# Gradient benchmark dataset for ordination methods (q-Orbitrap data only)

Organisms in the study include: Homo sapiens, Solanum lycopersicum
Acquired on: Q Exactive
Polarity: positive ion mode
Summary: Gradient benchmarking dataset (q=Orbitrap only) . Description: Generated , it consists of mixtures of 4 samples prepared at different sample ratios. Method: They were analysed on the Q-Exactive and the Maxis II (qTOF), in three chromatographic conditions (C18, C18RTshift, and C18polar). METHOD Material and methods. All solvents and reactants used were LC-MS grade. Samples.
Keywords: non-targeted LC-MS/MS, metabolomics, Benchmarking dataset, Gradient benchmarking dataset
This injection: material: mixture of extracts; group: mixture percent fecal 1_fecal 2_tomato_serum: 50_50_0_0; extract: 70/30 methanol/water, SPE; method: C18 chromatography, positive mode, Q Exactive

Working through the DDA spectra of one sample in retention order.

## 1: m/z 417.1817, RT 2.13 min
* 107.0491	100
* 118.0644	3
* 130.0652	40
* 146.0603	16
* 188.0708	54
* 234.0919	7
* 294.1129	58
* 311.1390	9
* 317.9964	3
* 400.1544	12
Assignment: C25H25N2O4+; most likely C25H24N2O4 as [M+H]+. No structure assigned. Confidence 0.97.
Assigned peaks: 400.1544: C25H22NO4+ (loss of NH3); 311.1390: C18H19N2O3+ (loss of C7H6O); 294.1129: C18H16NO3+ (loss of C7H9NO); 234.0919: C16H12NO+ (loss of C9H13NO3); 188.0708: C11H10NO2+; 146.0603: C9H8NO+; 130.0652: C9H8N+; 107.0491: C7H7O+

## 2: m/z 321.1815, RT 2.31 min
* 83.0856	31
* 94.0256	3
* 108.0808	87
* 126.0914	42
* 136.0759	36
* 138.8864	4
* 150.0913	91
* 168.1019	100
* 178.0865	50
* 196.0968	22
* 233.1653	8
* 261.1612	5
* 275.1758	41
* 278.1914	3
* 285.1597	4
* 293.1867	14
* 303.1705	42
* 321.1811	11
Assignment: C17H25N2O4+; most likely C17H24N2O4 as [M+H]+. No structure assigned. Confidence 0.91.
Assigned peaks: 321.1811: C17H25N2O4+ precursor; 303.1705: C17H23N2O3+ (loss of H2O); 293.1867: C16H25N2O3+ (loss of CO); 285.1597: C17H21N2O2+ (loss of 2 H2O); 275.1758: C16H23N2O2+ (loss of CH2O2); 233.1653: C14H21N2O+ (loss of C3H4O3); 196.0968: C10H14NO3+ (loss of C7H11NO); 178.0865: C10H12NO2+ (loss of C7H13NO2); 168.1019: C9H14NO2+ (loss of C8H11NO2); 150.0913: C9H12NO+ (loss of C8H13NO3); 136.0759: C8H10NO+ (loss of C9H15NO3); 126.0914: C7H12NO+ (loss of C10H13NO3); 108.0808: C7H10N+; 83.0856: C6H11+

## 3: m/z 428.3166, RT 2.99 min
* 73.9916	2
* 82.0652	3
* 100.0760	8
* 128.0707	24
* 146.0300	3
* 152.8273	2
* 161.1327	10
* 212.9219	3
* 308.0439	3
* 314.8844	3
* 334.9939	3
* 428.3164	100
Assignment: The ion is C27H42NO3+. Confidence 0.90.
Assigned peaks: 428.3164: C27H42NO3+ precursor; 161.1327: C12H17+; 128.0707: C6H10NO2+; 100.0760: C5H10NO+; 82.0652: C5H8N+
Candidates for C27H41NO3 [M+H]+, with the chance of each: COCC1(O)CCC2(C)C(CCC3C2CCC2(C)C(C(=O)Cn4cccc4)CCC32)C1, p=11%; none of these, p=89%

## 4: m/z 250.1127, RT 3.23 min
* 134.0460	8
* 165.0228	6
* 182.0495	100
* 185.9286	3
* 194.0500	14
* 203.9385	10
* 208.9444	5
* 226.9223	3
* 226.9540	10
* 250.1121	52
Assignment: C11H16N5S+; most likely C11H15N5S as [M+H]+. No structure assigned. Confidence 0.95.
Assigned peaks: 250.1121: C11H16N5S+ precursor; 194.0500: C7H8N5S+ (loss of C4H8); 182.0495: C6H8N5S+ (loss of C5H8); 165.0228: C6H5N4S+ (loss of C5H11N); 134.0460: C5H4N5+ (loss of C6H12S)
Candidates for C11H15N5S [M+H]+, with the chance of each: N-(3-methylbut-2-enyl)-2-methylsulfanyl-7H-purin-6-amine, CSc1nc(NCC=C(C)C)c2[nH]cnc2n1, p=35%; none of these, p=65%

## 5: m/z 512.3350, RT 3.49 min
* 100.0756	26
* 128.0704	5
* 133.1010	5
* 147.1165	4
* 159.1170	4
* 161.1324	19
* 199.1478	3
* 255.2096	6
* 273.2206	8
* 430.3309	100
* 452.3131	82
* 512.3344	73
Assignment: C29H47NNaO5+; most likely C29H47NO5 as [M+Na]+. No structure assigned. Confidence 0.95.
Assigned peaks: 512.3344: C29H47NNaO5+ precursor; 452.3131: C27H43NNaO3+ (loss of C2H4O2); 273.2206: C19H29O+; 161.1324: C12H17+; 159.1170: C12H15+; 133.1010: C10H13+; 128.0704: C6H10NO2+; 100.0756: C5H10NO+
Candidates for C29H47NO5 [M+Na]+, with the chance of each: CC(=O)OC1CC(CO)CNC12OC1CC3C4CCC5CC(O)CCC5(C)C4CCC3(C)C1C2C (in silico), p=15%; CC(=O)OC1CCC2(C)C(CCC3C2CCC2(C)C3CC3OC4(NCC(CO)CC4O)C(C)C32)C1 (in silico), p=6%; none of these, p=79%
